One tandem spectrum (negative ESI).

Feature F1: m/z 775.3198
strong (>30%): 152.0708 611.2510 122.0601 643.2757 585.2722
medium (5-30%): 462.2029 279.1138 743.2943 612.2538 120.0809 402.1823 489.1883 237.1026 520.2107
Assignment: C40H47N4O12-; most likely C40H48N4O12 as [M-H]-. No structure assigned. Likely class: Tetrapyrroles and derivatives. CE 27.5.
Annotated peaks: 122.0601 = C5H6N4-•; 152.0708 = C6H8N4O-•; 237.1026 = C15H13N2O-; 279.1138 = C17H15N2O2-; 402.1823 = C24H24N3O3-; 462.2029 = C26H28N3O5-; 489.1883 = C24H29N2O9-; 643.2757 = C34H43O12-; 743.2943 = C39H43N4O11-

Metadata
Study organism: Liriodendron chinense
MS platform: Q Exactive
Dataset: Reference metabolome of Liriodendron chinense, several tissues, redundant spectra removed
